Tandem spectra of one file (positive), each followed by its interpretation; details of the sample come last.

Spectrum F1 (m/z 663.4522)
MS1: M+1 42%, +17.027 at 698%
53.0027|4
57.0703|41 = C4H9+
65.0388|4 = C5H5+
91.0543|21 = C7H7+
95.0492|16 = C6H7O+
104.0623|4
105.0447|4
105.0699|5 = C8H9+
117.0700|12 = C9H9+
147.1170|5 = C11H15+
152.0623|13 = C12H8+•
168.0571|3
251.0468|9 = C12H12O4P+
327.0780|97 = C18H16O4P+
383.1408|40 = C22H24O4P+
439.2032|13 = C26H32O4P+
607.3917|15 = C38H56O4P+ (loss of C4H8)
663.4540|100 = precursor
Annotation?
The ion is C42H64O4P+. Retention time: 53 s. CE 53.

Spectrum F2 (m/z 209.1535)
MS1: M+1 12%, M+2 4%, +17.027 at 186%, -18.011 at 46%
55.0546|41 = C4H7+
59.0370|19
67.0545|88 = C5H7+
72.0444|13
79.0543|61 = C6H7+
81.0700|100 = C6H9+
91.0543|42 = C7H7+
93.0698|35 = C7H9+
95.0492|24 = C6H7O+
95.0856|65 = C7H11+
97.0649|13 = C6H9O+
107.0857|29 = C8H11+
109.1012|16 = C8H13+
131.0857|24 = C10H11+ (loss of C3H10O2)
168.1019|13
173.1328|22 = C13H17+ (loss of 2 H2O)
191.1434|17 = C13H19O+ (loss of H2O)
209.1537|60 = precursor
Best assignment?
The ion is C13H21O2+. Retention time: 56 s. CE 53.

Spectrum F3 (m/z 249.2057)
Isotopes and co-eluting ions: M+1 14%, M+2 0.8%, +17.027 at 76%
53.0027|4
57.0703|16 = C4H9+
59.0495|100 = C3H7O+
69.9349|2
83.0492|2
92.0014|3
100.0755|2
105.0702|2
115.1118|9 = C7H15O+
117.0906|3
125.8501|2
173.1538|6 = C10H21O2+ (loss of C3H8O2)
181.1741|2
What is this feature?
The ion is C13H29O4+. Retention time: 56 s. CE 53.

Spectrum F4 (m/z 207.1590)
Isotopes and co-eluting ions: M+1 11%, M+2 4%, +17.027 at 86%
53.0027|3
55.0547|3
57.0340|3
57.0703|4
59.0495|17 = C3H7O+
73.0649|100 = C4H9O+
89.0598|14 = C4H9O2+
91.0546|2
92.0003|1
92.0051|1
95.0494|2
101.0964|2
103.0543|5
120.0810|13
131.1066|6 = C7H15O2+ (loss of C3H8O2)
133.0865|3
151.0973|2
166.0867|3
What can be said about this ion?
The ion is best explained as C10H23O4+. Retention time: 59 s. CE 53.

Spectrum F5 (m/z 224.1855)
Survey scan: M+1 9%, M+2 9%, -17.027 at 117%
55.0545|4
57.0338|3
57.0703|5 = C4H9+
59.0495|20 = C3H7O+
73.0649|100 = C4H9O+
87.0442|3
89.0598|19 = C4H9O2+
101.0963|3
117.0910|4
131.1068|17 = C7H15O2+ (loss of C3H11NO2)
133.0858|8
145.1230|3
151.0967|7 = C6H15O4+ (loss of C4H11N)
164.1074|3
166.0863|4
206.1183|3
207.1242|2
207.1592|26 = C10H23O4+ (loss of NH3)
Which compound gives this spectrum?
Ion C10H26NO4+, likely [M+NH4]+ of C10H22O4; structure open. Class: Organooxygen compounds. Retention time: 59 s. CE 53.

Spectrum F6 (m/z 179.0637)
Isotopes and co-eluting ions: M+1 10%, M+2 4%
67.8955|1
73.0650|4
89.0597|3
92.0004|1
92.0056|1
96.0032|2
108.0028|4 = C6H4S+•
109.0111|3 = C6H5S+ (loss of C3H6N2)
117.0912|2
121.0649|3
123.0134|2
135.0137|16 = C7H5NS+•
136.0217|32 = C7H6NS+ (loss of C2H5N)
150.0010|3
163.0325|3 = C8H7N2S+ (loss of CH4)
164.0403|16 = C8H8N2S+•
179.0640|100 = precursor
Which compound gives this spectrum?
Ion C9H11N2S+, likely [M+H]+ of C9H10N2S; structure open. Retention time: 59 s. CE 53.
Chance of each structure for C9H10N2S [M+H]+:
38% N,N-dimethyl-1,3-benzothiazol-2-amine, CN(C)c1nc2ccccc2s1
62% not listed

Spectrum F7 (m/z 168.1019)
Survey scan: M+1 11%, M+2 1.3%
56.0498|14 = C3H6N+
67.0544|6 = C5H7+
79.0543|9 = C6H7+ (loss of C3H7NO2)
82.0652|7 = C5H8N+ (loss of C4H6O2)
83.0493|6 = C5H7O+ (loss of C4H7NO)
84.0447|17 = C4H6NO+ (loss of C5H8O)
92.0033|10
107.0728|10 = C7H9N+•
108.0809|14 = C7H10N+ (loss of C2H4O2)
109.0645|8 = C7H9O+ (loss of C2H5NO)
110.0603|53 = C6H8NO+ (loss of C3H6O)
112.0394|9 = C5H6NO2+ (loss of C4H8)
122.0964|20 = C8H12N+ (loss of CH2O2)
123.0806|10 = C8H11O+ (loss of CH3NO)
126.0921|10 = C7H12NO+ (loss of C2H2O)
140.0816|9
150.0916|26 = C9H12NO+ (loss of H2O)
168.1021|100 = precursor
Best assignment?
The ion is C9H14NO2+. Retention time: 59 s. CE 53.

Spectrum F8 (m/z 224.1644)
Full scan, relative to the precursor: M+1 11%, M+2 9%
55.0546|1
56.9426|2
72.9372|3
73.0649|100 = C4H9O+
113.9639|3
131.9748|1
152.1072|1
159.9695|1
224.1647|5 = precursor
Best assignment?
The ion is C13H22NO2+. Retention time: 63 s. CE 53.

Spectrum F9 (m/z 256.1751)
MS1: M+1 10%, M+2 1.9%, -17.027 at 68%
61.0883|2
89.0598|57 = C4H9O2+ from *CCOCCO
133.0860|33 = C6H13O3+ from *CCOCCOCCO
177.1124|6 = C8H17O4+ from *CCOCCOCCOCCO
224.1283|3
237.8932|3
239.1490|100 = C10H23O6+ (loss of NH3)
Annotation?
Best structure, with high confidence: pentaethylene glycol, OCCOCCOCCOCCOCCO (C10H22O6, [M+NH4]+). Retention time: 63 s. CE 53.
Chance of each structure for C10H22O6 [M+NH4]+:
90% pentaethylene glycol, OCCOCCOCCOCCOCCO
10% not listed

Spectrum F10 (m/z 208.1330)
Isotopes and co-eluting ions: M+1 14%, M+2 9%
68.0561|8
81.0699|10 = C6H9+
88.9376|8
92.0030|10
105.0709|10 = C8H9+
107.0727|10 = C7H9N+•
108.0812|23 = C7H10N+
122.0969|29 = C8H12N+ (loss of C4H6O2)
123.0812|11 = C8H11O+ (loss of C4H7NO)
123.1047|11
129.8331|10
150.0919|24 = C9H12NO+ (loss of C3H6O)
176.1081|10 = C11H14NO+ (loss of CH4O)
180.0369|9
180.1392|21 = C11H18NO+ (loss of CO)
208.1334|100 = precursor
What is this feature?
The ion is C12H18NO2+. Retention time: 66 s. CE 53.

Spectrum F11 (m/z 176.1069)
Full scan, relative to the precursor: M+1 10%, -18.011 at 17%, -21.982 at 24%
60.0699|2
91.0544|2
98.9761|2
106.0650|5 = C7H8N+ (loss of C4H6O)
107.0731|18 = C7H9N+•
117.0583|2
118.0650|3 = C8H8N+ (loss of C3H6O)
121.0890|2
129.1043|2
131.0721|2
132.0809|45 = C9H10N+ (loss of C2H4O)
133.0889|19
136.0757|4 = C8H10NO+ (loss of C3H4)
139.0630|23
146.0977|2
148.1124|14 = C10H14N+ (loss of CO)
161.0829|3
176.1071|100 = precursor
Identity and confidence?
The ion is C11H14NO+. Retention time: 72 s. CE 53.

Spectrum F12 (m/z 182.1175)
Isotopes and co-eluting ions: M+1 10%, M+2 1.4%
58.0655|6 = C3H8N+
67.0544|12 = C5H7+
91.0543|7 = C7H7+ (loss of C3H9NO2)
92.0014|7
94.0652|8 = C6H8N+ (loss of C4H8O2)
95.0493|7 = C6H7O+ (loss of C4H9NO)
108.0810|13 = C7H10N+ (loss of C3H6O2)
109.0888|8
120.0811|11 = C8H10N+ (loss of C2H6O2)
121.0889|17 = C8H11N+•
122.0964|10 = C8H12N+ (loss of C2H4O2)
124.0757|6 = C7H10NO+ (loss of C3H6O)
124.1123|16 = C8H14N+ (loss of C2H2O2)
136.1124|18 = C9H14N+ (loss of CH2O2)
152.0710|7 = C8H10NO2+ (loss of C2H6)
154.1228|44 = C9H16NO+ (loss of CO)
164.1071|18 = C10H14NO+ (loss of H2O)
182.1178|100 = precursor
Annotation?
The ion is C10H16NO2+. Retention time: 75 s. CE 53.

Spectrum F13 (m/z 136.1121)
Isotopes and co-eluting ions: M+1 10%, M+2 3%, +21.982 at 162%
93.0574|4
107.0731|5
119.0354|13
120.0808|52 = C8H10N+ (loss of CH4)
121.0886|27 = C8H11N+•
125.0469|5
136.1122|100 = precursor
Identity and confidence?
The ion is C9H14N+. Retention time: 79 s. CE 53.

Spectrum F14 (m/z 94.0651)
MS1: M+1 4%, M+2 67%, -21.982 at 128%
53.0264|2
53.0389|4 = C4H5+ (loss of C2H3N)
58.9478|2
94.0652|100 = precursor
What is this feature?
The ion is C6H8N+. Retention time: 79 s. CE 53.

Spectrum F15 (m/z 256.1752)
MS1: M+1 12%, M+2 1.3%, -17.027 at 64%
87.0445|1
89.0598|54 = C4H9O2+ from *CCOCCO
92.0034|3
130.0859|3
133.0861|27 = C6H13O3+ from *CCOCCOCCO
151.0963|2
177.1120|7 = C8H17O4+ from *CCOCCOCCOCCO
195.1239|3
239.1490|100 = C10H23O6+ (loss of NH3)
Which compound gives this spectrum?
Best structure, with high confidence: pentaethylene glycol, OCCOCCOCCOCCOCCO (C10H22O6, [M+NH4]+). Retention time: 89 s. CE 53.
Chance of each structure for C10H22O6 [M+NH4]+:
91% pentaethylene glycol, OCCOCCOCCOCCOCCO
9% not listed

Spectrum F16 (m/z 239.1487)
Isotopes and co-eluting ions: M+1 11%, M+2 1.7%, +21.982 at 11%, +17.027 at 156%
50.9349|2
89.0598|100 = C4H9O2+
92.0011|4
92.0061|3
107.0708|2
130.0862|7
133.0860|51 = C6H13O3+
151.0968|6 = C6H15O4+ (loss of C4H8O2)
177.1129|9 = C8H17O4+ (loss of C2H6O2)
239.1488|24 = precursor
Annotation?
The ion is C10H23O6+. Class: Organooxygen compounds. Retention time: 89 s. CE 53.

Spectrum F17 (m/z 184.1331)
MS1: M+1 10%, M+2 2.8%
55.0545|2
73.0649|100 = C4H9O+
95.0493|2
112.0758|30 = C6H10NO+ (loss of C4H8O)
138.0919|2
151.0993|2
152.1075|4 = C9H14NO+ (loss of CH4O)
184.1331|13 = precursor
What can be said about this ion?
Ion C10H18NO2+, likely [M+H]+ of C10H17NO2; structure open. Retention time: 89 s. CE 53.

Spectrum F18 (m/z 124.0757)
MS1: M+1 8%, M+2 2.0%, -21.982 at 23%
51.0205|2
53.0390|8 = C4H5+ (loss of C3H5NO)
63.0218|2
67.0546|3
68.0496|8 = C4H6N+ (loss of C3H4O)
77.0913|5
77.9621|2
79.0543|15 = C6H7+ (loss of CH3NO)
80.0494|26 = C5H6N+ (loss of C2H4O)
81.0574|47
92.0015|3
94.0649|3
95.0492|4 = C6H7O+ (loss of CH3N)
96.0808|100 = C6H10N+ (loss of CO)
97.0709|2
106.0650|2
119.0305|2
124.0758|86 = precursor
Identity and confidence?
The ion is C7H10NO+. Retention time: 92 s. CE 53.

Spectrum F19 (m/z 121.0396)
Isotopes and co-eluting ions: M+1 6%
53.0027|2
66.0340|19 = C4H4N+ (loss of C2HNO)
92.0033|2
93.0448|66 = C5H5N2+ (loss of CO)
121.0397|100 = precursor
What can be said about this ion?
Ion C6H5N2O+, likely [M+H]+ of C6H4N2O; structure open. Retention time: 102 s. CE 53.

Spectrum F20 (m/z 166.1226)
53.0391|4 = C4H5+
58.0474|5
60.9696|5
79.0541|7 = C6H7+ (loss of C4H9NO)
91.0546|9 = C7H7+ (loss of C3H9NO)
92.8696|4
95.0491|9 = C6H7O+ (loss of C4H9N)
100.9794|4
103.0543|33 = C8H7+ (loss of C2H9NO)
107.0732|9
120.0809|100 = C8H10N+ (loss of C2H6O)
132.0809|21 = C9H10N+ (loss of CH6O)
133.0876|6
148.1122|53 = C10H14N+ (loss of H2O)
166.1227|11 = precursor
Annotation?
The ion is C10H16NO+. Retention time: 115 s. CE 53.

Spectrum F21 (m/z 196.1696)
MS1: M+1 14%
55.0546|24 = C4H7+
58.0655|78 = C3H8N+
74.9024|11
83.0492|100 = C5H7O+
93.0693|11 = C7H9+
98.0964|35 = C6H12N+ (loss of C6H10O)
196.1688|21 = precursor
What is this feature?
The ion is C12H22NO+. Retention time: 118 s. CE 53.

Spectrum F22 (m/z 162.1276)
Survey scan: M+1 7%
120.0816|6 = C8H10N+ (loss of C3H6)
121.0888|19 = C8H11N+•
131.0729|6
146.0968|37 = C10H12N+ (loss of CH4)
147.1044|7 = C10H13N+•
162.1277|100 = precursor
Annotation?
Ion C11H16N+, likely [M+H]+ of C11H15N; structure open. Retention time: 160 s. CE 53.

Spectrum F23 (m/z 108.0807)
62.9998|6
65.0387|4 = C5H5+ (loss of C2H5N)
67.0544|7 = C5H7+ (loss of C2H3N)
80.9313|2
92.0497|2 = C6H6N+ (loss of CH4)
93.1226|2
108.0809|100 = precursor
Best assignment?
The ion is C7H10N+. Retention time: 173 s. CE 53.

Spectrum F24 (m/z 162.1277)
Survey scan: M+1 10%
52.9932|3
53.9482|5
92.0015|7
95.0001|5
121.0891|10 = C8H11N+•
131.0731|10
132.0810|9 = C9H10N+ (loss of C2H6)
146.0966|38 = C10H12N+ (loss of CH4)
162.1278|100 = precursor
Annotation?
The ion is C11H16N+. Retention time: 190 s. CE 53.

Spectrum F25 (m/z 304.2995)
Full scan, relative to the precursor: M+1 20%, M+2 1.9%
54.0806|2
58.0655|24 = C3H8N+
65.0388|12 = C5H5+
91.0543|100 = C7H7+
138.8172|2
212.2376|10 = C14H30N+ (loss of C7H8)
244.2606|2
304.2999|47 = precursor
What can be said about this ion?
The ion is C21H38N+. Retention time: 195 s. CE 53.

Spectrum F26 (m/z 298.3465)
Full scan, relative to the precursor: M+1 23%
53.0027|1
57.0703|4 = C4H9+
58.0155|1
58.0656|3 = C3H8N+
62.0659|1
71.0857|2 = C5H11+
72.0811|2 = C4H10N+
74.0965|31 = C4H12N+
80.9655|2
92.0041|2
229.8721|2
293.8683|2
298.3468|100 = precursor
What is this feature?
The ion is C20H44N+. Class: Organonitrogen compounds. Retention time: 211 s. CE 53.

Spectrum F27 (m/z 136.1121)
94.0393|6
119.0354|21
121.0887|53 = C8H11N+•
125.0146|5
136.1122|100 = precursor
Identity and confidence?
The ion is C9H14N+. Retention time: 245 s. CE 53.

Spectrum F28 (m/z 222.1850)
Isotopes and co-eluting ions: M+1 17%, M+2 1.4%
58.0655|100 = C3H8N+
89.1112|2
91.0543|2
123.1168|5 = C9H15+ (loss of C5H9NO)
165.1279|6 = C11H17O+ (loss of C3H7N)
174.8211|2
222.1857|3 = precursor
Which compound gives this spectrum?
The ion is C14H24NO+. Retention time: 257 s. CE 53.

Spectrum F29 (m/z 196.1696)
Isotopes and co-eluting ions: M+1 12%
50.0565|10
58.0655|100 = C3H8N+
59.0496|13 = C3H7O+
92.0015|17
93.8953|11
138.1281|29 = C9H16N+ (loss of C3H6O)
140.8136|12
196.1698|50 = precursor
What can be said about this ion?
The ion is C12H22NO+. Retention time: 274 s. CE 53.

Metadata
Mass spectrometer: Thermo Q Exactive Orbitrap
This injection: run type: blank
Dataset: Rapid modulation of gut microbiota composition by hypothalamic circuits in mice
